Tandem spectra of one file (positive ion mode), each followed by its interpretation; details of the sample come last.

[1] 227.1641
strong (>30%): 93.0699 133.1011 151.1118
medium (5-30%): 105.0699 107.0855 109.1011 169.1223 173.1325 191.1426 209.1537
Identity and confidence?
Likely formula C13H22O3 ([M+H]+, ion C13H23O3+). RT 8.5 min.
Fragment ions: 93.0699 = C7H9+; 105.0699 = C8H9+; 107.0855 = C8H11+; 109.1011 = C8H13+; 133.1011 = C10H13+; 151.1118 = C10H15O+; 169.1223 = C10H17O2+; 173.1325 = C13H17+; 191.1426 = C13H19O+; 209.1537 = C13H21O2+

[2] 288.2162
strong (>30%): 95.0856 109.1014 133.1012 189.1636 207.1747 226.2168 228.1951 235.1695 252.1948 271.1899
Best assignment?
Composition C15H30NO4+; not identified further. RT 8.9 min.
Fragment ions: 95.0856 = C7H11+; 109.1014 = C8H13+; 133.1012 = C10H13+; 189.1636 = C14H21+; 207.1747 = C14H23O+; 226.2168 = C14H28NO+; 228.1951 = C13H26NO2+; 235.1695 = C15H23O2+; 252.1948 = C15H26NO2+; 271.1899 = C15H27O4+

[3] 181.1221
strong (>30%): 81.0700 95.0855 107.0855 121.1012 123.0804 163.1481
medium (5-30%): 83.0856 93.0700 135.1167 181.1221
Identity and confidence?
Composition C11H17O2+; not identified further. RT 8.8 min.
Fragment ions: 81.0700 = C6H9+; 83.0856 = C6H11+; 93.0700 = C7H9+; 95.0855 = C7H11+; 107.0855 = C8H11+; 121.1012 = C9H13+; 123.0804 = C8H11O+; 135.1167 = C10H15+; 181.1221 = C11H17O2+ precursor

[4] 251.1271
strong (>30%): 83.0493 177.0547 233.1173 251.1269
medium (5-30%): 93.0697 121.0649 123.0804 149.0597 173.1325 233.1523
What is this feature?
Likely formula C14H18O4 ([M+H]+, ion C14H19O4+). RT 8.8 min.
Fragment ions: 83.0493 = C5H7O+; 93.0697 = C7H9+; 121.0649 = C8H9O+; 123.0804 = C8H11O+; 149.0597 = C9H9O2+; 173.1325 = C13H17+; 177.0547 = C10H9O3+; 233.1173 = C14H17O3+; 251.1269 = C14H19O4+ precursor

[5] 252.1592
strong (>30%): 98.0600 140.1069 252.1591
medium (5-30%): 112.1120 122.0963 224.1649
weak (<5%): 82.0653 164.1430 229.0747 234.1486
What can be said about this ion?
Likely formula C14H21NO3 ([M+H]+, ion C14H22NO3+). RT 8.5 min.
Fragment ions: 82.0653 = C5H8N+; 98.0600 = C5H8NO+; 112.1120 = C7H14N+; 122.0963 = C8H12N+; 140.1069 = C8H14NO+; 224.1649 = C13H22NO2+; 252.1591 = C14H22NO3+ precursor

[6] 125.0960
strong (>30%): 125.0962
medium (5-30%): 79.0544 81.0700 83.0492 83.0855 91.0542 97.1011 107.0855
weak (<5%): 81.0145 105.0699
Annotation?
Composition C8H13O+; not identified further. RT 8.5 min.
Fragment ions: 79.0544 = C6H7+; 81.0700 = C6H9+; 83.0492 = C5H7O+; 83.0855 = C6H11+; 91.0542 = C7H7+; 97.1011 = C7H13+; 107.0855 = C8H11+; 125.0962 = C8H13O+ precursor

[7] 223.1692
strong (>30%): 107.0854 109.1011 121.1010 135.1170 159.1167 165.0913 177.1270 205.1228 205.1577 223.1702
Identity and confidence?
Composition C14H23O2+; not identified further. RT 9.0 min.
Fragment ions: 107.0854 = C8H11+; 109.1011 = C8H13+; 121.1010 = C9H13+; 135.1170 = C10H15+; 159.1167 = C12H15+; 165.0913 = C10H13O2+; 177.1270 = C12H17O+; 205.1577 = C14H21O+; 223.1702 = C14H23O2+ precursor

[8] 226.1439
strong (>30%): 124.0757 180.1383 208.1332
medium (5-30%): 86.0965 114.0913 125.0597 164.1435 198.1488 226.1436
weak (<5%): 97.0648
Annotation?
Likely formula C12H19NO3 ([M+H]+, ion C12H20NO3+). RT 8.7 min.
Fragment ions: 86.0965 = C5H12N+; 114.0913 = C6H12NO+; 124.0757 = C7H10NO+; 125.0597 = C7H9O2+; 164.1435 = C11H18N+; 180.1383 = C11H18NO+; 198.1488 = C11H20NO2+; 208.1332 = C12H18NO2+; 226.1436 = C12H20NO3+ precursor

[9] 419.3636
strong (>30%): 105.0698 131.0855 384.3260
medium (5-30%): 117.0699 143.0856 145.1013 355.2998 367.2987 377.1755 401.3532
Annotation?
Likely formula C26H46N2O2 ([M+H]+, ion C26H47N2O2+). RT 9.0 min.
Fragment ions: 105.0698 = C8H9+; 117.0699 = C9H9+; 131.0855 = C10H11+; 143.0856 = C11H11+; 145.1013 = C11H13+; 355.2998 = C25H39O+; 384.3260 = C26H42NO+; 401.3532 = C26H45N2O+

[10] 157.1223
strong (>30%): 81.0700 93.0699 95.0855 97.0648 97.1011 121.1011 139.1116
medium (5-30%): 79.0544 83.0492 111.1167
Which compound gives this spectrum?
Likely formula C9H16O2 ([M+H]+, ion C9H17O2+). RT 8.7 min.
Fragment ions: 79.0544 = C6H7+; 81.0700 = C6H9+; 83.0492 = C5H7O+; 93.0699 = C7H9+; 95.0855 = C7H11+; 97.0648 = C6H9O+; 97.1011 = C7H13+; 111.1167 = C8H15+; 121.1011 = C9H13+; 139.1116 = C9H15O+
Structure candidates for C9H16O2 [M+H]+, most likely first: 18% 3-Methyl-4-octanolide, CCCCC1OC(=O)CC1C; 6% 4,4-dimethyl-5-propan-2-yloxolan-2-one, CC(C)C1OC(=O)CC1(C)C; 5% 4-butyl-4-methyloxolan-2-one, CCCCC1(C)COC(=O)C1; 71% something else

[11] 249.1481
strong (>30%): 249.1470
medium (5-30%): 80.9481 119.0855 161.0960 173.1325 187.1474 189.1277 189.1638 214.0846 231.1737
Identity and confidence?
Composition C15H21O3+; not identified further. RT 8.9 min.
Fragment ions: 119.0855 = C9H11+; 161.0960 = C11H13O+; 173.1325 = C13H17+; 187.1474 = C14H19+; 189.1277 = C13H17O+; 249.1470 = C15H21O3+ precursor

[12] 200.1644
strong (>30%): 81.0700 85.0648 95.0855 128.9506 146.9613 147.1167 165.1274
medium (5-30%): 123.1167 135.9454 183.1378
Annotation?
Composition C11H22NO2+; not identified further. RT 8.7 min.
Fragment ions: 81.0700 = C6H9+; 85.0648 = C5H9O+; 95.0855 = C7H11+; 123.1167 = C9H15+; 147.1167 = C11H15+; 165.1274 = C11H17O+; 183.1378 = C11H19O2+

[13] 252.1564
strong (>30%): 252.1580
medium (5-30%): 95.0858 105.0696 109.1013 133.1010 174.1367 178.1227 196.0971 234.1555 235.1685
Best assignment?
Likely formula C12H23NO3 ([M+Na]+, ion C12H23NNaO3+). Likely class: Fatty Acyls. This ion alone may not settle the call. RT 8.7 min.
Fragment ions: 95.0858 = C7H11+; 105.0696 = C8H9+; 109.1013 = C8H13+; 133.1010 = C10H13+; 178.1227 = C11H16NO+; 252.1580 = C12H23NNaO3+ precursor

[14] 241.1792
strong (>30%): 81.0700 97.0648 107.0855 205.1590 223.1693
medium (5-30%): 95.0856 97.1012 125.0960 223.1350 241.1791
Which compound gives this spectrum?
Likely formula C14H24O3 ([M+H]+, ion C14H25O3+). RT 8.7 min.
Fragment ions: 81.0700 = C6H9+; 95.0856 = C7H11+; 97.0648 = C6H9O+; 97.1012 = C7H13+; 107.0855 = C8H11+; 125.0960 = C8H13O+; 205.1590 = C14H21O+; 223.1693 = C14H23O2+; 241.1791 = C14H25O3+ precursor

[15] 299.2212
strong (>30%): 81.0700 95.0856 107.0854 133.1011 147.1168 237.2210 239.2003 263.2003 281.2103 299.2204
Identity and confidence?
Formula only (level 4): ion C17H31O4+; adduct uncertain. RT 8.9 min.
Fragment ions: 81.0700 = C6H9+; 95.0856 = C7H11+; 107.0854 = C8H11+; 133.1011 = C10H13+; 147.1168 = C11H15+; 237.2210 = C16H29O+; 239.2003 = C15H27O2+; 263.2003 = C17H27O2+; 281.2103 = C17H29O3+; 299.2204 = C17H31O4+ precursor

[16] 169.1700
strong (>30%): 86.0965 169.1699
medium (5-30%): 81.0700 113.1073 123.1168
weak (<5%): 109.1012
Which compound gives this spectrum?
Likely formula C10H20N2 ([M+H]+, ion C10H21N2+). RT 8.8 min.
Fragment ions: 81.0700 = C6H9+; 86.0965 = C5H12N+; 113.1073 = C6H13N2+; 123.1168 = C9H15+; 169.1699 = C10H21N2+ precursor

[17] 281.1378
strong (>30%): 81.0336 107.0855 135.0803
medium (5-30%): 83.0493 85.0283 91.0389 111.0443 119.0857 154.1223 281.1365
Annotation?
Composition C15H21O5+; not identified further. RT 8.4 min.
Fragment ions: 81.0336 = C5H5O+; 83.0493 = C5H7O+; 85.0283 = C4H5O2+; 91.0389 = C3H7O3+; 107.0855 = C8H11+; 111.0443 = C6H7O2+; 119.0857 = C9H11+; 135.0803 = C9H11O+; 281.1365 = C15H21O5+ precursor
Structure candidates for C15H22O6 [M+H-H2O]+, most likely first: 9% Cc1ccc(C2OC(CO)C(O)C(C(O)CO)O2)cc1C; 5% Cc1ccc(C2OCC(O)C(C(O)C(O)CO)O2)c(C)c1; 86% something else

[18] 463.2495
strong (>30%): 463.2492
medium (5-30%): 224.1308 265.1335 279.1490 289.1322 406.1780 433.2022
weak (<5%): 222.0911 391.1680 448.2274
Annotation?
Composition C30H31N4O+; not identified further. RT 8.9 min.
Fragment ions: 222.0911 = C15H12NO+; 224.1308 = C15H16N2+•; 265.1335 = C17H17N2O+; 279.1490 = C18H19N2O+; 289.1322 = C19H17N2O+; 391.1680 = C26H21N3O+•; 406.1780 = C26H22N4O+•; 433.2022 = C28H25N4O+; 448.2274 = C29H28N4O+•; 463.2492 = C30H31N4O+ precursor

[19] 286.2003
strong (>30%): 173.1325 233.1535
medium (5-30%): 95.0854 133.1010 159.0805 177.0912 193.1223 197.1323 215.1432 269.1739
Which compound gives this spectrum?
Composition C15H28NO4+; not identified further. RT 8.7 min.
Fragment ions: 95.0854 = C7H11+; 133.1010 = C10H13+; 173.1325 = C13H17+; 193.1223 = C12H17O2+; 197.1323 = C15H17+; 215.1432 = C15H19O+; 233.1535 = C15H21O2+; 269.1739 = C15H25O4+

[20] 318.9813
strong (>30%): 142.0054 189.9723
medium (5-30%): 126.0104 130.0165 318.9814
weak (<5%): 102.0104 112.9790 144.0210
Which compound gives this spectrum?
Likely formula C10H8Cl2N4O2S ([M+H]+, ion C10H9Cl2N4O2S+). Likely class: Benzene and substituted derivatives. RT 9.0 min.
Fragment ions: 102.0104 = C4H5ClN+; 126.0104 = C6H5ClN+; 130.0165 = C4H5ClN3+; 142.0054 = C6H5ClNO+; 189.9723 = C6H5ClNO2S+; 318.9814 = C10H9Cl2N4O2S+ precursor
Structure candidates for C10H8Cl2N4O2S [M+H]+, most likely first: 15% Nc1ccc(S(=O)(=O)Nc2ccc(Cl)nn2)cc1Cl (in silico); 5% Nc1ccc(S(=O)(=O)Nc2cncc(Cl)n2)cc1Cl (in silico); 80% something else

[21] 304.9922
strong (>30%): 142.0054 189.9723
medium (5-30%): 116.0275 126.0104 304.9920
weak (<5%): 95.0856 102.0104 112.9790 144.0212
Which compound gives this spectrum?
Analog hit: sulfamethizole | Cc1nnc(NS(=O)(=O)c2ccc(N)cc2)s1 | [M+H]+ | delta +33.9610 | +Cl -H. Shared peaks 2, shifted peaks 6. Likely C9H9ClN4O2S2, observed as [M+H]+. Reads as a chlorinated form. The scaffold is a hypothesis. RT 8.6 min.
Fragment ions: 102.0104 = C4H5ClN+; 112.9790 = C5H2ClO+; 116.0275 = C3H6N3S+; 126.0104 = C6H5ClN+; 142.0054 = C6H5ClNO+; 144.0212 = C6H7ClNO+; 189.9723 = C6H5ClNO2S+; 304.9920 = C9H10ClN4O2S2+ precursor

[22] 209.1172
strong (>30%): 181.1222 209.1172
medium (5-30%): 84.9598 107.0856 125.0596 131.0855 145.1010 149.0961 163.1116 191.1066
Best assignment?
Composition C12H17O3+; not identified further. RT 8.8 min.
Fragment ions: 107.0856 = C8H11+; 125.0596 = C7H9O2+; 131.0855 = C10H11+; 145.1010 = C11H13+; 149.0961 = C10H13O+; 163.1116 = C11H15O+; 181.1222 = C11H17O2+; 191.1066 = C12H15O2+; 209.1172 = C12H17O3+ precursor

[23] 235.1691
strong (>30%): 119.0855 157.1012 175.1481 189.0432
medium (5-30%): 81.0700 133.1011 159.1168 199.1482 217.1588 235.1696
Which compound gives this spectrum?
Composition C15H23O2+; not identified further. RT 8.7 min.
Fragment ions: 81.0700 = C6H9+; 119.0855 = C9H11+; 133.1011 = C10H13+; 157.1012 = C12H13+; 159.1168 = C12H15+; 175.1481 = C13H19+; 199.1482 = C15H19+; 217.1588 = C15H21O+; 235.1696 = C15H23O2+ precursor

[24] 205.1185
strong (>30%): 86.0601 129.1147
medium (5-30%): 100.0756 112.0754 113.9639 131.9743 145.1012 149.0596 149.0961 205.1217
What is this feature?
Likely formula C8H16N2O4 ([M+H]+, ion C8H17N2O4+). RT 8.9 min.
Fragment ions: 86.0601 = C4H8NO+; 100.0756 = C5H10NO+; 112.0754 = C6H10NO+
Structure candidates for C8H16N2O4 [M+H]+, most likely first: 24% (8-amino-8-oxooctyl) nitrate, NC(=O)CCCCCCCO[N+](=O)[O-]; 76% something else

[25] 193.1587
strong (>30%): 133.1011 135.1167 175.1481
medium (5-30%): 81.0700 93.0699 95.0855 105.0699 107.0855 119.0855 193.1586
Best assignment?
Likely formula C13H20O ([M+H]+, ion C13H21O+). RT 9.0 min.
Fragment ions: 81.0700 = C6H9+; 93.0699 = C7H9+; 95.0855 = C7H11+; 105.0699 = C8H9+; 107.0855 = C8H11+; 119.0855 = C9H11+; 133.1011 = C10H13+; 135.1167 = C10H15+; 175.1481 = C13H19+; 193.1586 = C13H21O+ precursor
Structure candidates for C13H20O [M+H]+, most likely first: 5% Ionone, CC(=O)C=CC1C(C)=CCCC1(C)C; 5% 1-(3-methyl-6-prop-1-en-2-ylcyclohex-2-en-1-yl)propan-2-one, C=C(C)C1CCC(C)=CC1CC(C)=O; 4% pseudoionone, CC(=O)C=CC=C(C)CCC=C(C)C; 86% something else

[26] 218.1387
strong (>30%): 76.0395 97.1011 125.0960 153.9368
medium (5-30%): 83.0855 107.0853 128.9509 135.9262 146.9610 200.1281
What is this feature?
Composition C10H20NO4+; not identified further. Likely class: Carboxylic acids and derivatives. RT 8.8 min.
Fragment ions: 76.0395 = C2H6NO2+; 83.0855 = C6H11+; 97.1011 = C7H13+; 107.0853 = C8H11+; 125.0960 = C8H13O+; 200.1281 = C10H18NO3+

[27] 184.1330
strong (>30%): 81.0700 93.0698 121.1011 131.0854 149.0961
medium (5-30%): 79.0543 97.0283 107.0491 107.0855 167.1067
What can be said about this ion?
Composition C10H18NO2+; not identified further. RT 8.7 min.
Fragment ions: 79.0543 = C6H7+; 81.0700 = C6H9+; 93.0698 = C7H9+; 97.0283 = C5H5O2+; 107.0491 = C7H7O+; 107.0855 = C8H11+; 121.1011 = C9H13+; 131.0854 = C10H11+; 149.0961 = C10H13O+; 167.1067 = C10H15O2+

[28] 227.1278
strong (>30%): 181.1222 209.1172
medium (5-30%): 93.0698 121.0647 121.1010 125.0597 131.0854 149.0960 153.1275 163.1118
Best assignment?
Likely formula C12H18O4 ([M+H]+, ion C12H19O4+). RT 8.8 min.
Fragment ions: 93.0698 = C7H9+; 121.0647 = C8H9O+; 121.1010 = C9H13+; 125.0597 = C7H9O2+; 131.0854 = C10H11+; 149.0960 = C10H13O+; 153.1275 = C10H17O+; 163.1118 = C11H15O+; 181.1222 = C11H17O2+; 209.1172 = C12H17O3+

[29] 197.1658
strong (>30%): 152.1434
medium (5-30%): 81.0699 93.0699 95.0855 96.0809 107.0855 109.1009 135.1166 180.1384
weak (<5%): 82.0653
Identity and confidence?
Composition C11H21N2O+; not identified further. RT 8.7 min.
Fragment ions: 81.0699 = C6H9+; 82.0653 = C5H8N+; 93.0699 = C7H9+; 95.0855 = C7H11+; 96.0809 = C6H10N+; 107.0855 = C8H11+; 109.1009 = C8H13+; 135.1166 = C10H15+; 152.1434 = C10H18N+; 180.1384 = C11H18NO+

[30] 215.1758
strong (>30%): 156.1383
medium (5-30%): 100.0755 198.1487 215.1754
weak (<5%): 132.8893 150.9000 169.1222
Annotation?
Likely formula C11H22N2O2 ([M+H]+, ion C11H23N2O2+). RT 8.6 min.
Fragment ions: 100.0755 = C5H10NO+; 156.1383 = C9H18NO+; 198.1487 = C11H20NO2+; 215.1754 = C11H23N2O2+ precursor
